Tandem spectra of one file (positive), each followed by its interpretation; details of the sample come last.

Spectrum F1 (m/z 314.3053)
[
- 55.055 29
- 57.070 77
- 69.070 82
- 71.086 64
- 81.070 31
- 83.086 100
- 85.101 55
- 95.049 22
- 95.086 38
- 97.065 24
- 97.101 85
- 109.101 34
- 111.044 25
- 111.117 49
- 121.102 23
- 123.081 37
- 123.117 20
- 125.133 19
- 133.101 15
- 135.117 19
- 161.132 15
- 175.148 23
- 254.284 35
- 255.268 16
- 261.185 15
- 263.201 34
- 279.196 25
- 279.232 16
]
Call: Ion formula C19H40NO2+; adduct and structure open. Confidence 0.99. Retention time: 320 s.
Annotated peaks: m/z 55.055 C4H7+; m/z 57.070 C4H9+; m/z 69.070 C5H9+; m/z 71.086 C5H11+; m/z 81.070 C6H9+; m/z 83.086 C6H11+; m/z 85.101 C6H13+; m/z 95.049 C6H7O+; m/z 95.086 C7H11+; m/z 97.065 C6H9O+; m/z 97.101 C7H13+; m/z 109.101 C8H13+; m/z 111.117 C8H15+; m/z 121.102 C9H13+; m/z 123.081 C8H11O+; m/z 123.117 C9H15+; m/z 125.133 C9H17+; m/z 133.101 C10H13+; m/z 135.117 C10H15+; m/z 161.132 C12H17+; m/z 254.284 C17H36N+; m/z 255.268 C17H35O+

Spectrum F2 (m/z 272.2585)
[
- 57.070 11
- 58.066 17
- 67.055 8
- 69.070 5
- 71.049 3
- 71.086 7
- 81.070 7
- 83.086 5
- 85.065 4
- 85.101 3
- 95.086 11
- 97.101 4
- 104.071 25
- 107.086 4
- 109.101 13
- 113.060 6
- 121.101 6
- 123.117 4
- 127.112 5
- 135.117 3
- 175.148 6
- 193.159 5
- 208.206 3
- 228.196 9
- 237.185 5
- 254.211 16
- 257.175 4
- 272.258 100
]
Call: Ion formula C16H34NO2+; adduct and structure open. Confidence 1.00. Retention time: 320 s.
Annotated peaks: m/z 57.070 C4H9+; m/z 58.066 C3H8N+; m/z 67.055 C5H7+; m/z 69.070 C5H9+; m/z 71.049 C4H7O+; m/z 71.086 C5H11+; m/z 81.070 C6H9+; m/z 83.086 C6H11+; m/z 85.065 C5H9O+; m/z 85.101 C6H13+; m/z 95.086 C7H11+; m/z 97.101 C7H13+; m/z 104.071 C4H10NO2+; m/z 107.086 C8H11+; m/z 109.101 C8H13+; m/z 113.060 C6H9O2+; m/z 121.101 C9H13+; m/z 123.117 C9H15+; m/z 127.112 C8H15O+; m/z 135.117 C10H15+; m/z 208.206 C14H26N+; m/z 228.196 C13H26NO2+; m/z 272.258 C16H34NO2+ (precursor)

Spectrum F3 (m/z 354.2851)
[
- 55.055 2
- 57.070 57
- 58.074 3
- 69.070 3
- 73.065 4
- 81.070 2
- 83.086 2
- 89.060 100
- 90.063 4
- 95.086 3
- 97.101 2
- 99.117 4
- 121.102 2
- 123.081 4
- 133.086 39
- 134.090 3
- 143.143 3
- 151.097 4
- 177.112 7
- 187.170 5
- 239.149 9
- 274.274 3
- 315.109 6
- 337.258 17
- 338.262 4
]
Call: Likely formula C17H36O6 ([M+NH4]+, ion C17H40NO6+). Class: Organooxygen compounds. Confidence 0.99. Retention time: 320 s.
Structure candidates for C17H36O6 [M+NH4]+, most likely first: 2-[2-[2-[2-(2-heptoxyethoxy)ethoxy]ethoxy]ethoxy]ethanol, CCCCCCCOCCOCCOCCOCCOCCO 0.17; CCC(C)CCCOCCOCCOCCOCCOCCO 0.06; CC(C)CCCCOCCOCCOCCOCCOCCO 0.05; something else 0.72
Annotated peaks: m/z 57.070 C4H9+; m/z 73.065 C4H9O+; m/z 89.060 C4H9O2+; m/z 99.117 C7H15+; m/z 133.086 C6H13O3+; m/z 177.112 C8H17O4+; m/z 187.170 C11H23O2+; m/z 239.149 C10H23O6+; m/z 337.258 C17H37O6+

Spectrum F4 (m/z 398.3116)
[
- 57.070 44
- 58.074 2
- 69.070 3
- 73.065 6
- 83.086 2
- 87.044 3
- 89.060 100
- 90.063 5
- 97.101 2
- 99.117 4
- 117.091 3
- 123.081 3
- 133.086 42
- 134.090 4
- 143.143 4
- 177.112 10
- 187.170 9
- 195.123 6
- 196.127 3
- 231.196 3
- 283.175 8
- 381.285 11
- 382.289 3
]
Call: Likely formula C19H40O7 ([M+NH4]+, ion C19H44NO7+). Class: Organooxygen compounds. Confidence 0.99. Retention time: 321 s.
Structure candidates for C19H40O7 [M+NH4]+, most likely first: CCCCCCCOCCOCCOCCOCCOCCOCCO 0.35; something else 0.65
Annotated peaks: m/z 57.070 C4H9+; m/z 73.065 C4H9O+; m/z 89.060 C4H9O2+; m/z 133.086 C6H13O3+; m/z 177.112 C8H17O4+; m/z 187.170 C11H23O2+; m/z 195.123 C8H19O5+; m/z 283.175 C12H27O7+; m/z 381.285 C19H41O7+

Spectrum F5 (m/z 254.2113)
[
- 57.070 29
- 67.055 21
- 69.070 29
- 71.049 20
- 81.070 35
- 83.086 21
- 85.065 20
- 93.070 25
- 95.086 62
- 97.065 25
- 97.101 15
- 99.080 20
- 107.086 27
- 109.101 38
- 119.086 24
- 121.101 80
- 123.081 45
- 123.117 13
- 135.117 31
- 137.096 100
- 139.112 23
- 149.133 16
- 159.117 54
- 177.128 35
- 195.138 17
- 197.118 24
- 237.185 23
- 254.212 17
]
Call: Ion formula C15H28NO2+; adduct and structure open. Confidence 1.00. Co-elutes with F2, which gives this ion as a fragment: possibly formed in the source. Retention time: 324 s.
Annotated peaks: m/z 57.070 C4H9+; m/z 67.055 C5H7+; m/z 69.070 C5H9+; m/z 71.049 C4H7O+; m/z 81.070 C6H9+; m/z 83.086 C6H11+; m/z 85.065 C5H9O+; m/z 93.070 C7H9+; m/z 95.086 C7H11+; m/z 97.065 C6H9O+; m/z 97.101 C7H13+; m/z 99.080 C6H11O+; m/z 107.086 C8H11+; m/z 109.101 C8H13+; m/z 119.086 C9H11+; m/z 121.101 C9H13+; m/z 123.081 C8H11O+; m/z 123.117 C9H15+; m/z 135.117 C10H15+; m/z 137.096 C9H13O+; m/z 139.112 C9H15O+; m/z 149.133 C11H17+; m/z 159.117 C12H15+; m/z 177.128 C12H17O+; m/z 195.138 C12H19O2+; m/z 237.185 C15H25O2+; m/z 254.212 C15H28NO2+ (precursor)

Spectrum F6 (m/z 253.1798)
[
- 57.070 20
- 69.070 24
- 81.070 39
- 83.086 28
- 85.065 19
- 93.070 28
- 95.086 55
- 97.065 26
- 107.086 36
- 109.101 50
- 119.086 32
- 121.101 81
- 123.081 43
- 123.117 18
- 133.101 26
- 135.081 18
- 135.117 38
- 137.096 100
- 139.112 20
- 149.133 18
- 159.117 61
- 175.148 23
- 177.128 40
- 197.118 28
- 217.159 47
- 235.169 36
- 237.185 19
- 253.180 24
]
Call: Ion formula C15H25O3+; adduct and structure open. Confidence 1.00. Retention time: 324 s.
Annotated peaks: m/z 57.070 C4H9+; m/z 69.070 C5H9+; m/z 81.070 C6H9+; m/z 83.086 C6H11+; m/z 85.065 C5H9O+; m/z 93.070 C7H9+; m/z 95.086 C7H11+; m/z 97.065 C6H9O+; m/z 107.086 C8H11+; m/z 109.101 C8H13+; m/z 119.086 C9H11+; m/z 121.101 C9H13+; m/z 123.081 C8H11O+; m/z 123.117 C9H15+; m/z 133.101 C10H13+; m/z 135.081 C9H11O+; m/z 135.117 C10H15+; m/z 137.096 C9H13O+; m/z 139.112 C9H15O+; m/z 149.133 C11H17+; m/z 159.117 C12H15+; m/z 175.148 C13H19+; m/z 177.128 C12H17O+; m/z 197.118 C11H17O3+; m/z 217.159 C15H21O+; m/z 235.169 C15H23O2+; m/z 253.180 C15H25O3+ (precursor)

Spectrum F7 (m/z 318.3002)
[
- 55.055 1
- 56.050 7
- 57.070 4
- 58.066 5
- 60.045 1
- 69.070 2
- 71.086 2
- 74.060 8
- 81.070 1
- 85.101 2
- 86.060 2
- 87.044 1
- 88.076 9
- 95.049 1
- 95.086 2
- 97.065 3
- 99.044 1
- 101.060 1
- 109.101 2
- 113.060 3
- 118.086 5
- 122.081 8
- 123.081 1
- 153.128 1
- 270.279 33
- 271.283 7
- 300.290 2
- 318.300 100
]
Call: Ion formula C18H40NO3+; adduct and structure open. Class: Organonitrogen compounds. Confidence 0.98. Retention time: 325 s.
Annotated peaks: m/z 56.050 C3H6N+; m/z 57.070 C4H9+; m/z 58.066 C3H8N+; m/z 69.070 C5H9+; m/z 71.086 C5H11+; m/z 74.060 C3H8NO+; m/z 85.101 C6H13+; m/z 86.060 C4H8NO+; m/z 88.076 C4H10NO+; m/z 95.086 C7H11+; m/z 97.065 C6H9O+; m/z 109.101 C8H13+; m/z 113.060 C6H9O2+; m/z 118.086 C5H12NO2+; m/z 122.081 C4H12NO3+; m/z 123.081 C8H11O+; m/z 270.279 C17H36NO+; m/z 300.290 C18H38NO2+; m/z 318.300 C18H40NO3+ (precursor)

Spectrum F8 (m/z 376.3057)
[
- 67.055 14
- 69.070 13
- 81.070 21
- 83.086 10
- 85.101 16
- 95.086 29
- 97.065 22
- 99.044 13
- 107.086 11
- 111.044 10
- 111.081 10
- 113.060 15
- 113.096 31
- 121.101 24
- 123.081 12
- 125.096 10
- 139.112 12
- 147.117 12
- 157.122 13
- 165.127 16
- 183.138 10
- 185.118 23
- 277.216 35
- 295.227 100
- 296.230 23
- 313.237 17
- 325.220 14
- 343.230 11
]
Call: Likely formula C20H38O5 ([M+NH4]+, ion C20H42NO5+). Confidence 0.94. Retention time: 326 s.
Annotated peaks: m/z 67.055 C5H7+; m/z 69.070 C5H9+; m/z 81.070 C6H9+; m/z 83.086 C6H11+; m/z 85.101 C6H13+; m/z 95.086 C7H11+; m/z 97.065 C6H9O+; m/z 99.044 C5H7O2+; m/z 107.086 C8H11+; m/z 111.044 C6H7O2+; m/z 111.081 C7H11O+; m/z 113.060 C6H9O2+; m/z 113.096 C7H13O+; m/z 121.101 C9H13+; m/z 123.081 C8H11O+; m/z 125.096 C8H13O+; m/z 139.112 C9H15O+; m/z 147.117 C11H15+; m/z 157.122 C9H17O2+; m/z 165.127 C11H17O+; m/z 183.138 C11H19O2+; m/z 185.118 C10H17O3+; m/z 277.216 C18H29O2+; m/z 295.227 C18H31O3+; m/z 313.237 C18H33O4+

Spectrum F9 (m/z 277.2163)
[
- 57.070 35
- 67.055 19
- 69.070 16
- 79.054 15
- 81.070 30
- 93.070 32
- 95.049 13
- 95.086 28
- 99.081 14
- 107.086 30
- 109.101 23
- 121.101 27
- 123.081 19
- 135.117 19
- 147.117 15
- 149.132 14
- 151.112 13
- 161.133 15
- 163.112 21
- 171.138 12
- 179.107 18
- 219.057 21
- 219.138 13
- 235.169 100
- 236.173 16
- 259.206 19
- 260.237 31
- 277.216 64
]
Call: Ion formula C18H29O2+; adduct and structure open. Confidence 1.00. May be an in-source fragment of F8. Retention time: 326 s.
Annotated peaks: m/z 57.070 C4H9+; m/z 67.055 C5H7+; m/z 69.070 C5H9+; m/z 79.054 C6H7+; m/z 81.070 C6H9+; m/z 93.070 C7H9+; m/z 95.049 C6H7O+; m/z 95.086 C7H11+; m/z 99.081 C6H11O+; m/z 107.086 C8H11+; m/z 109.101 C8H13+; m/z 121.101 C9H13+; m/z 123.081 C8H11O+; m/z 135.117 C10H15+; m/z 147.117 C11H15+; m/z 149.132 C11H17+; m/z 151.112 C10H15O+; m/z 161.133 C12H17+; m/z 163.112 C11H15O+; m/z 171.138 C10H19O2+; m/z 179.107 C11H15O2+; m/z 219.138 C14H19O2+; m/z 235.169 C15H23O2+; m/z 259.206 C18H27O+; m/z 277.216 C18H29O2+ (precursor)

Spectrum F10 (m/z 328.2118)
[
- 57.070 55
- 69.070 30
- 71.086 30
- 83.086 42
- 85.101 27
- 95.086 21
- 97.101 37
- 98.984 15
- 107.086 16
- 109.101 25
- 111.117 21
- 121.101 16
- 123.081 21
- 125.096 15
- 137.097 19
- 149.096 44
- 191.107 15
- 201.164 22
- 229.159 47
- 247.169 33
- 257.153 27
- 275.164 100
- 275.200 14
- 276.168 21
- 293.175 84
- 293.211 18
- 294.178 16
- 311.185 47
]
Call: Likely formula C17H26O5 ([M+NH4]+, ion C17H30NO5+). Confidence 0.99. Retention time: 327 s.
Annotated peaks: m/z 57.070 C4H9+; m/z 69.070 C5H9+; m/z 71.086 C5H11+; m/z 83.086 C6H11+; m/z 85.101 C6H13+; m/z 95.086 C7H11+; m/z 97.101 C7H13+; m/z 107.086 C8H11+; m/z 109.101 C8H13+; m/z 111.117 C8H15+; m/z 121.101 C9H13+; m/z 123.081 C8H11O+; m/z 125.096 C8H13O+; m/z 137.097 C9H13O+; m/z 149.096 C10H13O+; m/z 201.164 C15H21+; m/z 229.159 C16H21O+; m/z 247.169 C16H23O2+; m/z 257.153 C17H21O2+; m/z 275.164 C17H23O3+; m/z 293.175 C17H25O4+; m/z 311.185 C17H27O5+

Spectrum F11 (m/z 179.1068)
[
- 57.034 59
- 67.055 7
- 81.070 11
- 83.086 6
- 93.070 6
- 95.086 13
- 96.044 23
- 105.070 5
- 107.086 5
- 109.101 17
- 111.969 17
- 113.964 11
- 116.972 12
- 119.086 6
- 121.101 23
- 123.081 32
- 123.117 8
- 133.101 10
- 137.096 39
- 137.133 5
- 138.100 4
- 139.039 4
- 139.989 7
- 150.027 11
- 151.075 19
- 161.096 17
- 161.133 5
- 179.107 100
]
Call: Likely formula C11H14O2 ([M+H]+, ion C11H15O2+). Confidence 0.92. Retention time: 327 s.
Annotated peaks: m/z 57.034 C3H5O+; m/z 67.055 C5H7+; m/z 81.070 C6H9+; m/z 83.086 C6H11+; m/z 93.070 C7H9+; m/z 95.086 C7H11+; m/z 105.070 C8H9+; m/z 107.086 C8H11+; m/z 109.101 C8H13+; m/z 119.086 C9H11+; m/z 121.101 C9H13+; m/z 123.081 C8H11O+; m/z 123.117 C9H15+; m/z 133.101 C10H13+; m/z 137.096 C9H13O+; m/z 151.075 C9H11O2+; m/z 161.096 C11H13O+; m/z 179.107 C11H15O2+ (precursor)

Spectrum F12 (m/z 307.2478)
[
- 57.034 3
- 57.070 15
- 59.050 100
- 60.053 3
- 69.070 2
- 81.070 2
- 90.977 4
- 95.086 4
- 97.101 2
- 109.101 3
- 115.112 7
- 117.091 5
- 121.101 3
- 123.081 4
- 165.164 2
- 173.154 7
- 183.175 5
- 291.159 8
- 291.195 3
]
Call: Likely formula C16H34O5 ([M+H]+, ion C16H35O5+). Class: Organooxygen compounds. Confidence 0.95. Retention time: 328 s.
Structure candidates for C16H34O5 [M+H]+, most likely first: CCCCOCC(C)OCC(C)OCC(C)OCC(C)O 0.30; 3-[3-[3-(3-butoxypropoxy)propoxy]propoxy]propan-1-ol, CCCCOCCCOCCCOCCCOCCCO 0.24; 2-[2-[2-(2-butoxypropoxy)propoxy]propoxy]propan-1-ol, CCCCOC(C)COC(C)COC(C)COC(C)CO 0.05; something else 0.41
Annotated peaks: m/z 57.070 C4H9+; m/z 59.050 C3H7O+; m/z 115.112 C7H15O+; m/z 117.091 C6H13O2+; m/z 173.154 C10H21O2+

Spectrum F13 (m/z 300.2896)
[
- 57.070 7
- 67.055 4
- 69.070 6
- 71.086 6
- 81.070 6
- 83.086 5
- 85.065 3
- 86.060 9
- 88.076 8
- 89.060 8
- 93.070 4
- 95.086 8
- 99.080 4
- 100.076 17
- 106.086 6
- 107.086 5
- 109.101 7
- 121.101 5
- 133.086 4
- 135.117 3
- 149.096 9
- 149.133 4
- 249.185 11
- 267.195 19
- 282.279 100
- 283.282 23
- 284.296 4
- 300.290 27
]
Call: Ion formula C18H38NO2+; adduct and structure open. Confidence 1.00. Retention time: 328 s.
Annotated peaks: m/z 57.070 C4H9+; m/z 67.055 C5H7+; m/z 69.070 C5H9+; m/z 71.086 C5H11+; m/z 81.070 C6H9+; m/z 83.086 C6H11+; m/z 95.086 C7H11+; m/z 107.086 C8H11+; m/z 109.101 C8H13+; m/z 121.101 C9H13+; m/z 282.279 C18H36NO+; m/z 300.290 C18H38NO2+ (precursor)

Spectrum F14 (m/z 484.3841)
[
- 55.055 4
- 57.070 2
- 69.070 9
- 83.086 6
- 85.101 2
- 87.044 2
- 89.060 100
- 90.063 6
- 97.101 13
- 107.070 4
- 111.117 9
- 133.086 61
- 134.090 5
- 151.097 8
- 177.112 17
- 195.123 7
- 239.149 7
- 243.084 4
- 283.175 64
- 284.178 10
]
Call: Likely formula C24H50O8 ([M+NH4]+, ion C24H54NO8+). Confidence 0.96. Retention time: 329 s.
Structure candidates for C24H50O8 [M+NH4]+, most likely first: OCCCCCCCCCCCCOCCOCCOCCOCCOCCOCCO 0.26; CCCCCCCCCCC(O)COCCOCCOCCOCCOCCOCCO 0.06; something else 0.68
Annotated peaks: m/z 69.070 C5H9+; m/z 83.086 C6H11+; m/z 89.060 C4H9O2+; m/z 97.101 C7H13+; m/z 111.117 C8H15+; m/z 133.086 C6H13O3+; m/z 151.097 C6H15O4+; m/z 177.112 C8H17O4+; m/z 195.123 C8H19O5+; m/z 239.149 C10H23O6+; m/z 283.175 C12H27O7+

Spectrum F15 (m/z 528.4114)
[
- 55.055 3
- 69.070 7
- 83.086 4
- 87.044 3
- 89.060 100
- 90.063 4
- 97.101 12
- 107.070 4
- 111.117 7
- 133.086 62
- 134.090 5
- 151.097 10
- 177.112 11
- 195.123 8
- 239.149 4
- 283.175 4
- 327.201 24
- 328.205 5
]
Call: Likely formula C26H54O9 ([M+NH4]+, ion C26H58NO9+). Confidence 0.97. Retention time: 330 s.
Structure candidates for C26H54O9 [M+NH4]+, most likely first: CCCCCCCCCCC(O)COCCOCCOCCOCCOCCOCCOCCO 0.15; OCCCCCCCCCCCCOCCOCCOCCOCCOCCOCCOCCO (in silico) 0.05; CCCCCCCCCCCC(O)OCCOCCOCCOCCOCCOCCOCCO (in silico) 0.03; something else 0.77
Annotated peaks: m/z 69.070 C5H9+; m/z 83.086 C6H11+; m/z 89.060 C4H9O2+; m/z 97.101 C7H13+; m/z 107.070 C4H11O3+; m/z 111.117 C8H15+; m/z 133.086 C6H13O3+; m/z 151.097 C6H15O4+; m/z 177.112 C8H17O4+; m/z 195.123 C8H19O5+; m/z 283.175 C12H27O7+; m/z 327.201 C14H31O8+

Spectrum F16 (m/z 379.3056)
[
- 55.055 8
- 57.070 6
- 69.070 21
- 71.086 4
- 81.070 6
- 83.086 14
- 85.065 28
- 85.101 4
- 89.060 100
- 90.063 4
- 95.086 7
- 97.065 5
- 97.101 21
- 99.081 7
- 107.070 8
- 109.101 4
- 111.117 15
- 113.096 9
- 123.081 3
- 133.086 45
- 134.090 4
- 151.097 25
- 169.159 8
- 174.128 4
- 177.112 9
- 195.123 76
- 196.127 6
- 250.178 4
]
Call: Likely formula C20H42O6 ([M+H]+, ion C20H43O6+). Confidence 0.98. Retention time: 330 s.
Structure candidates for C20H42O6 [M+H]+, most likely first: OCCCCCCCCCCCCOCCOCCOCCOCCO 0.24; something else 0.76
Annotated peaks: m/z 55.055 C4H7+; m/z 57.070 C4H9+; m/z 69.070 C5H9+; m/z 71.086 C5H11+; m/z 81.070 C6H9+; m/z 83.086 C6H11+; m/z 85.065 C5H9O+; m/z 85.101 C6H13+; m/z 89.060 C4H9O2+; m/z 95.086 C7H11+; m/z 97.065 C6H9O+; m/z 97.101 C7H13+; m/z 99.081 C6H11O+; m/z 107.070 C4H11O3+; m/z 111.117 C8H15+; m/z 113.096 C7H13O+; m/z 133.086 C6H13O3+; m/z 151.097 C6H15O4+; m/z 169.159 C11H21O+; m/z 177.112 C8H17O4+; m/z 195.123 C8H19O5+

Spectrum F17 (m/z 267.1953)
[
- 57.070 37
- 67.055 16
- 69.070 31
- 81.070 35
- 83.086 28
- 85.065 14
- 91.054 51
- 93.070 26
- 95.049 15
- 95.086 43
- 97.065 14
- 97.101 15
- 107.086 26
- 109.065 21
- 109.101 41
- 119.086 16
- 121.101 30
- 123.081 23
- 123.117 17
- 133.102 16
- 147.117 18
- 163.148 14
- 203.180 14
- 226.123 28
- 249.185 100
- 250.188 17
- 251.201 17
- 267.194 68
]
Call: Ion formula C16H27O3+; adduct and structure open. Confidence 1.00. Retention time: 330 s.
Annotated peaks: m/z 57.070 C4H9+; m/z 67.055 C5H7+; m/z 69.070 C5H9+; m/z 81.070 C6H9+; m/z 83.086 C6H11+; m/z 85.065 C5H9O+; m/z 91.054 C7H7+; m/z 93.070 C7H9+; m/z 95.049 C6H7O+; m/z 95.086 C7H11+; m/z 97.065 C6H9O+; m/z 97.101 C7H13+; m/z 107.086 C8H11+; m/z 109.065 C7H9O+; m/z 109.101 C8H13+; m/z 119.086 C9H11+; m/z 121.101 C9H13+; m/z 123.081 C8H11O+; m/z 123.117 C9H15+; m/z 133.102 C10H13+; m/z 147.117 C11H15+; m/z 163.148 C12H19+; m/z 203.180 C15H23+; m/z 249.185 C16H25O2+; m/z 267.194 C16H27O3+ (precursor)

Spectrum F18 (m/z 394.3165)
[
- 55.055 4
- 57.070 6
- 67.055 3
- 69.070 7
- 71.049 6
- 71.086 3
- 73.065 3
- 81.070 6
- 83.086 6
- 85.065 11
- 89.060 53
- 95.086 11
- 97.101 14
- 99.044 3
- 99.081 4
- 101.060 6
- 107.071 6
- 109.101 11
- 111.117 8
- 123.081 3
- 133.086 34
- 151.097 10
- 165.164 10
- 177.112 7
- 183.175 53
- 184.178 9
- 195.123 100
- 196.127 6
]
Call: Likely formula C20H40O6 ([M+NH4]+, ion C20H44NO6+). Confidence 0.95. Retention time: 330 s.
Annotated peaks: m/z 55.055 C4H7+; m/z 57.070 C4H9+; m/z 69.070 C5H9+; m/z 71.049 C4H7O+; m/z 81.070 C6H9+; m/z 83.086 C6H11+; m/z 85.065 C5H9O+; m/z 89.060 C4H9O2+; m/z 95.086 C7H11+; m/z 97.101 C7H13+; m/z 99.081 C6H11O+; m/z 101.060 C5H9O2+; m/z 107.071 C4H11O3+; m/z 109.101 C8H13+; m/z 111.117 C8H15+; m/z 133.086 C6H13O3+; m/z 151.097 C6H15O4+; m/z 165.164 C12H21+; m/z 177.112 C8H17O4+; m/z 183.175 C12H23O+; m/z 195.123 C8H19O5+

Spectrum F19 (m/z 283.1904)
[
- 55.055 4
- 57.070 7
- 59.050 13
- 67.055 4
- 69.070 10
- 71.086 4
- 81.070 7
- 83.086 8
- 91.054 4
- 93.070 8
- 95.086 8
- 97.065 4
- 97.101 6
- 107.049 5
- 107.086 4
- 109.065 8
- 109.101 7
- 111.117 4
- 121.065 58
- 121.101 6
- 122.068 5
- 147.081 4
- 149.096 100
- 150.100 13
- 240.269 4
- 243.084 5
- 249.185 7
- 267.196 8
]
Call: Ion formula C16H27O4+; adduct and structure open. Confidence 0.98. Retention time: 333 s.
Annotated peaks: m/z 55.055 C4H7+; m/z 57.070 C4H9+; m/z 59.050 C3H7O+; m/z 67.055 C5H7+; m/z 69.070 C5H9+; m/z 81.070 C6H9+; m/z 83.086 C6H11+; m/z 91.054 C7H7+; m/z 93.070 C7H9+; m/z 95.086 C7H11+; m/z 97.101 C7H13+; m/z 107.049 C7H7O+; m/z 109.065 C7H9O+; m/z 109.101 C8H13+; m/z 121.065 C8H9O+; m/z 121.101 C9H13+; m/z 149.096 C10H13O+

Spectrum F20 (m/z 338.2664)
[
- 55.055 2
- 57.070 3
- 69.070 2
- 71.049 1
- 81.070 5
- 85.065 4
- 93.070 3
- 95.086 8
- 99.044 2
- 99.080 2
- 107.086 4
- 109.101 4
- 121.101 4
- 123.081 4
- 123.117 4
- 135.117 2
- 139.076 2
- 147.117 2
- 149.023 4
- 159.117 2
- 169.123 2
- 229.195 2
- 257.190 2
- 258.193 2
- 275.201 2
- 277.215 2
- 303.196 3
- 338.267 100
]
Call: Ion formula C18H37NNaO3+; adduct and structure open. This ion alone may not settle the call. Confidence 0.94. Retention time: 333 s.
Annotated peaks: m/z 55.055 C4H7+; m/z 57.070 C4H9+; m/z 69.070 C5H9+; m/z 71.049 C4H7O+; m/z 81.070 C6H9+; m/z 85.065 C5H9O+; m/z 93.070 C7H9+; m/z 95.086 C7H11+; m/z 99.044 C5H7O2+; m/z 99.080 C6H11O+; m/z 107.086 C8H11+; m/z 109.101 C8H13+; m/z 121.101 C9H13+; m/z 123.081 C8H11O+; m/z 123.117 C9H15+; m/z 135.117 C10H15+; m/z 139.076 C8H11O2+; m/z 147.117 C11H15+; m/z 159.117 C12H15+; m/z 169.123 C10H17O2+; m/z 229.195 C17H25+; m/z 277.215 C16H30NaO2+; m/z 338.267 C18H37NNaO3+ (precursor)

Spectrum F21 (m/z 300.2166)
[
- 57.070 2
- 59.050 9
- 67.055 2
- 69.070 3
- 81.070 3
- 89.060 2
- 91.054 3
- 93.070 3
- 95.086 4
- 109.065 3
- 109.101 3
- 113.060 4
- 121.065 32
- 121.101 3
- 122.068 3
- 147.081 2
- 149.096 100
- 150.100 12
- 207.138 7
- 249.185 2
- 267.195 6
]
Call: Likely formula C16H26O4 ([M+NH4]+, ion C16H30NO4+). Confidence 0.98. Retention time: 333 s.
Annotated peaks: m/z 59.050 C3H7O+; m/z 121.065 C8H9O+; m/z 149.096 C10H13O+; m/z 207.138 C13H19O2+

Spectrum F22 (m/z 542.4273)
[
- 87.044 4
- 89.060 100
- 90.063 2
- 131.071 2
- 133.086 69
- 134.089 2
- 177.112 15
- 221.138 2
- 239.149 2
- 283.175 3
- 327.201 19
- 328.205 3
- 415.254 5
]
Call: Likely formula C27H56O9 ([M+NH4]+, ion C27H60NO9+). Class: Organooxygen compounds. Confidence 0.97. Retention time: 334 s.
Structure candidates for C27H56O9 [M+NH4]+, most likely first: CCCCCCCCCCCOCCOCCOCCOCCOCCOCCOCCOCCO 0.18; CCCCCCCCCC(C)OCCOCCOCCOCCOCCOCCOCCOCCO (in silico) 0.10; CCCCCCCCC(CC)OCCOCCOCCOCCOCCOCCOCCOCCO (in silico) 0.04; something else 0.68
Annotated peaks: m/z 87.044 C4H7O2+; m/z 89.060 C4H9O2+; m/z 133.086 C6H13O3+; m/z 177.112 C8H17O4+; m/z 327.201 C14H31O8+

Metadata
MS platform: Q Exactive
Study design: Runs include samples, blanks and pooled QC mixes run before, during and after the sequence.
Run type: blank
Data set: Laboratory UC Berkeley Metabolomics
Keywords: metabolomics, LC/MS
Accession: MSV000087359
